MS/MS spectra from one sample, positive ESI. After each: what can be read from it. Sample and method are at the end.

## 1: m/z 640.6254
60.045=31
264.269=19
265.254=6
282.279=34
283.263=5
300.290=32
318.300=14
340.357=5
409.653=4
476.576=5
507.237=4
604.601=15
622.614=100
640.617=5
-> Ion formula C40H82NO4+; adduct and structure open. Likely class: Sphingolipids.
Assigned peaks: 622.614: C40H80NO3+ (loss of H2O); 604.601: C40H78NO2+ (loss of 2 H2O); 340.357: C22H46NO+; 318.300: C18H40NO3+; 300.290: C18H38NO2+; 283.263: C18H35O2+; 282.279: C18H36NO+; 264.269: C18H34N+; 60.045: C2H6NO+

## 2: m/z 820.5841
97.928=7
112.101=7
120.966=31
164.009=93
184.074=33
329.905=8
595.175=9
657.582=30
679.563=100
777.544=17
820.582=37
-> Ion formula C45H84NNaO8P+; adduct and structure open. Likely class: Glycerophospholipids.
Assigned peaks: 820.582: C45H84NNaO8P+ precursor; 777.544: C43H79NaO8P+ (loss of C2H5N); 679.563: C43H76NaO4+; 164.009: C2H8NNaO4P+

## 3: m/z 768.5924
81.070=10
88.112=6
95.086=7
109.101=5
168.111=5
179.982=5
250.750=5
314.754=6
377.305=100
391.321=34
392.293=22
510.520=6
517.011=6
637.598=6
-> Ion formula C44H83NO7P+; adduct and structure open. Likely class: Glycerophospholipids.
Assigned peaks: 392.293: C20H43NO4P+; 391.321: C25H43O3+; 377.305: C24H41O3+; 109.101: C8H13+; 95.086: C7H11+; 88.112: C5H14N+; 81.070: C6H9+

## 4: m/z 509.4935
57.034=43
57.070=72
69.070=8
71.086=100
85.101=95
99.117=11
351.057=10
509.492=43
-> Ion formula probably C33H65O3+.
Assigned peaks: 509.492: C33H65O3+ precursor; 99.117: C7H15+; 85.101: C6H13+; 71.086: C5H11+; 69.070: C5H9+; 57.070: C4H9+; 57.034: C3H5O+

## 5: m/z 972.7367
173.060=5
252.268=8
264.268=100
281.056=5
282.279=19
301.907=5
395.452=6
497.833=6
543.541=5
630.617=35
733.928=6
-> C54H102NO13+; most likely C54H101NO13 as [M+H]+. No structure assigned. Likely class: Sphingolipids.
Assigned peaks: 630.617: C42H80NO2+; 282.279: C18H36NO+; 264.268: C18H34N+; 252.268: C17H34N+; 173.060: C11H9O2+

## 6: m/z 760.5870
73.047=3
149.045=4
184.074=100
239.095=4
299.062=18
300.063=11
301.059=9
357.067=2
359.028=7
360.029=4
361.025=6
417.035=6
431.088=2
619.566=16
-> Ion formula C42H83NO8P+; adduct and structure open. Likely class: Glycerophospholipids.
Assigned peaks: 619.566: C40H75O4+; 184.074: C5H15NO4P+; 149.045: C5H9O5+

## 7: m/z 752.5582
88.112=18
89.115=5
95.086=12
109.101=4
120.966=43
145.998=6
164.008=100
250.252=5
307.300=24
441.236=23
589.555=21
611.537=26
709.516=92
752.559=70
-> [M+Na]+ of PE O-36:2, C41H80NO7P. This ion alone may not settle the call.
Assigned peaks: 752.559: C41H80NNaO7P+ precursor; 709.516: C39H75NaO7P+ (loss of C2H5N); 611.537: C39H72NaO3+; 307.300: C21H39O+; 250.252: C17H32N+; 164.008: C2H8NNaO4P+; 145.998: C2H6NNaO3P+; 109.101: C8H13+; 95.086: C7H11+; 88.112: C5H14N+

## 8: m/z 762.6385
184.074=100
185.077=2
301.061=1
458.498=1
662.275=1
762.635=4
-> Lipid: PC O-35:0 (C43H88NO7P, [M+H]+).
Assigned peaks: 762.635: C43H89NO7P+ precursor; 184.074: C5H15NO4P+

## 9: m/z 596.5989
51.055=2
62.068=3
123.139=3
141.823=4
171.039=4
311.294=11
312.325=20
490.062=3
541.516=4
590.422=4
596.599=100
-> Ion formula C38H78NO3+; adduct and structure open.
Assigned peaks: 596.599: C38H78NO3+ precursor; 312.325: C20H42NO+; 311.294: C20H39O2+

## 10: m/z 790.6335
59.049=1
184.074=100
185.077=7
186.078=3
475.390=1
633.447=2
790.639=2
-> Lipid: PC 36:0 (C44H88NO8P, [M+H]+).
Assigned peaks: 790.639: C44H89NO8P+ precursor; 184.074: C5H15NO4P+

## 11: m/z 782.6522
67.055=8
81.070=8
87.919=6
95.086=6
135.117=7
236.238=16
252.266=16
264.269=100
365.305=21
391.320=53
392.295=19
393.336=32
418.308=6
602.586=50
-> Head-group and chain ions give hexosylceramide: HexCer 18:1;O2/22:1, C46H87NO8, [M+H]+.
Assigned peaks: 602.586: C40H76NO2+; 393.336: C25H45O3+; 392.295: C27H38NO+; 391.320: C25H43O3+; 365.305: C23H41O3+; 264.269: C18H34N+; 236.238: C16H30N+; 135.117: C10H15+; 95.086: C7H11+; 81.070: C6H9+; 67.055: C5H7+

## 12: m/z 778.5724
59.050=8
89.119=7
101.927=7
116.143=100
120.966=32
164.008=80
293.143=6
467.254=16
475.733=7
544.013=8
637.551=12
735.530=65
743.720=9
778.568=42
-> [M+Na]+ of PE O-38:3, C43H82NO7P. This ion alone may not settle the call.
Assigned peaks: 778.568: C43H82NNaO7P+ precursor; 735.530: C41H77NaO7P+ (loss of C2H5N); 637.551: C41H74NaO3+; 467.254: C23H41NaO6P+; 164.008: C2H8NNaO4P+; 116.143: C7H18N+; 59.050: C3H7O+

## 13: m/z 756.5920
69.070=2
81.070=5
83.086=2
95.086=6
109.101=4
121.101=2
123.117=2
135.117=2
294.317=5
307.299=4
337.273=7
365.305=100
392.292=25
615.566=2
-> Ion formula C43H83NO7P+; adduct and structure open. Likely class: Glycerophospholipids.
Assigned peaks: 392.292: C20H43NO4P+; 365.305: C23H41O3+; 337.273: C21H37O3+; 294.317: C20H40N+; 109.101: C8H13+; 95.086: C7H11+; 81.070: C6H9+

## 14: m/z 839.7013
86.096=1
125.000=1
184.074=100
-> C49H96N2O6P+; most likely C49H95N2O6P as [M+H]+. No structure assigned.
Assigned peaks: 184.074: C5H15NO4P+

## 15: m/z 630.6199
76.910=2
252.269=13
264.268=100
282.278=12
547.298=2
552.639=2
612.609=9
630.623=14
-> Ion formula C42H80NO2+; adduct and structure open. Likely class: Sphingolipids.
Assigned peaks: 630.623: C42H80NO2+ precursor; 612.609: C42H78NO+ (loss of H2O); 282.278: C18H36NO+; 264.268: C18H34N+; 252.269: C17H34N+

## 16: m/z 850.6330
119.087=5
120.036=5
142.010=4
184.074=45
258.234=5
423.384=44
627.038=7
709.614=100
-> Ion formula C49H89NO8P+; adduct and structure open. Likely class: Glycerophospholipids.
Assigned peaks: 709.614: C47H81O4+; 423.384: C27H51O3+; 184.074: C5H15NO4P+; 119.087: C9H11+

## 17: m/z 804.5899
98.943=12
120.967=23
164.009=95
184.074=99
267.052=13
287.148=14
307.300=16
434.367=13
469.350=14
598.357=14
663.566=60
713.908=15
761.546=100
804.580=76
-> Ion formula C45H84NNaO7P+; adduct and structure open. Likely class: Glycerophospholipids. This ion alone may not settle the call.
Assigned peaks: 804.580: C45H84NNaO7P+ precursor; 761.546: C43H79NaO7P+ (loss of C2H5N); 307.300: C21H39O+; 164.009: C2H8NNaO4P+

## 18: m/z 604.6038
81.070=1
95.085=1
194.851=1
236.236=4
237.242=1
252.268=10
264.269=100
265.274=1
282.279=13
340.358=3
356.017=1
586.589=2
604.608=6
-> Ion formula C40H78NO2+; adduct and structure open. Likely class: Sphingolipids.
Assigned peaks: 604.608: C40H78NO2+ precursor; 282.279: C18H36NO+; 264.269: C18H34N+; 252.268: C17H34N+

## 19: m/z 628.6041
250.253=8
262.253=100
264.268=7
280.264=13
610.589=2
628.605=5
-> Ion formula C42H78NO2+; adduct and structure open.
Assigned peaks: 628.605: C42H78NO2+ precursor; 280.264: C18H34NO+; 264.268: C18H34N+; 262.253: C18H32N+; 250.253: C17H32N+

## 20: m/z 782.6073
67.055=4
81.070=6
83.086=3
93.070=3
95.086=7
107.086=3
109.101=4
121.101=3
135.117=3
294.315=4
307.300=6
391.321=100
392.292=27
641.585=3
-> Ion formula C45H85NO7P+; adduct and structure open. Likely class: Glycerophospholipids.
Assigned peaks: 392.292: C20H43NO4P+; 391.321: C25H43O3+; 307.300: C21H39O+; 95.086: C7H11+; 81.070: C6H9+

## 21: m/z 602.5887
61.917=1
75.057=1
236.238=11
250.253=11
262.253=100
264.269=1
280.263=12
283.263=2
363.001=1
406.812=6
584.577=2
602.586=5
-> Ion formula C40H76NO2+; adduct and structure open. Likely class: Fatty Acyls.
Assigned peaks: 602.586: C40H76NO2+ precursor; 280.263: C18H34NO+; 262.253: C18H32N+; 250.253: C17H32N+; 236.238: C16H30N+

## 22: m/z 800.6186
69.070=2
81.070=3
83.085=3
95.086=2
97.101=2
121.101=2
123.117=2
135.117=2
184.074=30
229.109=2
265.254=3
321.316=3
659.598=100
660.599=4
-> Ion formula C45H87NO8P+; adduct and structure open. Likely class: Glycerophospholipids.
Assigned peaks: 659.598: C43H79O4+; 184.074: C5H15NO4P+

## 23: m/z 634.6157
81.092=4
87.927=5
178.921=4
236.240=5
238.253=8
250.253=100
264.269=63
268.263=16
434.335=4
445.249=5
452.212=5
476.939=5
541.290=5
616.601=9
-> C41H80NO3+; most likely C41H79NO3 as [M+H]+. No structure assigned. Likely class: Sphingolipids.
Assigned peaks: 616.601: C41H78NO2+ (loss of H2O); 268.263: C17H34NO+; 264.269: C18H34N+; 250.253: C17H32N+; 238.253: C16H32N+

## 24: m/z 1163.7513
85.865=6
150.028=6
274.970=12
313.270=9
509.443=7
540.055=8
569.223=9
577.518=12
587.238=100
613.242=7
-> Not annotated.

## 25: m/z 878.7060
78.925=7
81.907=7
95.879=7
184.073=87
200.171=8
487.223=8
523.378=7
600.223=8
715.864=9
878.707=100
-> ether phosphatidylcholine; PC O-44:5; C52H96NO7P; [M+H]+.
Assigned peaks: 878.707: C52H97NO7P+ precursor; 523.378: C27H56O7P+; 184.073: C5H15NO4P+

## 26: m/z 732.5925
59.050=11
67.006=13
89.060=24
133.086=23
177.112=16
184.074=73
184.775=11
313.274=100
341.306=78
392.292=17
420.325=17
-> [M+H]+ of PC O-33:1, C41H82NO7P (rule-based lipid annotation).
Assigned peaks: 420.325: C22H47NO4P+; 392.292: C20H43NO4P+; 341.306: C21H41O3+; 313.274: C19H37O3+; 184.074: C5H15NO4P+; 67.006: C3HNO+•; 59.050: C3H7O+

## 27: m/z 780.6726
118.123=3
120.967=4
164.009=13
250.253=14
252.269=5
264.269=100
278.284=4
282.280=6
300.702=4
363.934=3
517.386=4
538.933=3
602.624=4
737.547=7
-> C47H90NO7+; most likely C47H91NO8 as [M+H-H2O]+. No structure assigned. Likely class: Sphingolipids.
Assigned peaks: 282.280: C18H36NO+; 264.269: C18H34N+; 252.269: C17H34N+; 250.253: C17H32N+

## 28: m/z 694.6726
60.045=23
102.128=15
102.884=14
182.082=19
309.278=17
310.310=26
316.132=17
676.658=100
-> [M+H]+ of Cer 44:1;O3, C44H87NO4.
Assigned peaks: 676.658: C44H86NO3+ (loss of H2O); 310.310: C20H40NO+; 309.278: C20H37O2+; 102.128: C6H16N+; 60.045: C2H6NO+

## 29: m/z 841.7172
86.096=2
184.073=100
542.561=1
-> [M+H]+ of SM 44:2;O2, C49H97N2O6P.
Assigned peaks: 184.073: C5H15NO4P+

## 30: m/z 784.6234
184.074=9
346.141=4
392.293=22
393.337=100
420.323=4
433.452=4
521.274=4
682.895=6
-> Ion formula C45H87NO7P+; adduct and structure open. Likely class: Glycerophospholipids.
Assigned peaks: 393.337: C25H45O3+; 184.074: C5H15NO4P+

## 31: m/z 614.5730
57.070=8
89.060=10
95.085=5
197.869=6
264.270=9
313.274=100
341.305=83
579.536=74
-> Head-group and chain ions give diacylglycerol: DG 16:0_18:0, C37H72O5, [M+NH4]+. Branching and the place of the chain on the backbone are not determined.
Assigned peaks: 579.536: C37H71O4+ (loss of H2O + NH3); 341.305: C21H41O3+; 313.274: C19H37O3+; 264.270: C18H34N+; 95.085: C7H11+; 57.070: C4H9+

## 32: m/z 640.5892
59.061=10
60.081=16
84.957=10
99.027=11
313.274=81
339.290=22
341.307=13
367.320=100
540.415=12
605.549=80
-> Ion formula C39H78NO5+; adduct and structure open. Likely class: Glycerolipids.
Assigned peaks: 605.549: C39H73O4+ (loss of H2O + NH3); 367.320: C23H43O3+; 341.307: C24H39N+•; 339.290: C21H39O3+; 313.274: C19H37O3+

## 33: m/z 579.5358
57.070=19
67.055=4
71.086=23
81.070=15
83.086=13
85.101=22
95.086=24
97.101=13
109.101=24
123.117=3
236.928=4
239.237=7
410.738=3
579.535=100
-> Ion formula C37H71O4+; adduct and structure open. Likely class: Glycerolipids. May be an in-source fragment of scan 31.
Assigned peaks: 579.535: C37H71O4+ precursor; 239.237: C16H31O+; 123.117: C9H15+; 109.101: C8H13+; 97.101: C7H13+; 95.086: C7H11+; 85.101: C6H13+; 83.086: C6H11+; 81.070: C6H9+; 71.086: C5H11+; 67.055: C5H7+; 57.070: C4H9+

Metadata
Organism or sample type: Homo sapiens
Acquired on: Thermo Q Exactive Orbitrap
Study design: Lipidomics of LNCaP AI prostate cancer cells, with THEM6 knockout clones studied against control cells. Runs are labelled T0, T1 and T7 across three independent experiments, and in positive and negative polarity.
This injection: method: positive polarity, reversed-phase C18; material: LNCaP AI cells; strain: LNCaP AI; extract: butanol-methanol (1:1); chromatography: Reversed phase; Acquity CSH C18 (100 x 2.1mm, 1.7um)
Study: THEM6-mediated lipid remodelling sustains stress resistance in cancer
Accession: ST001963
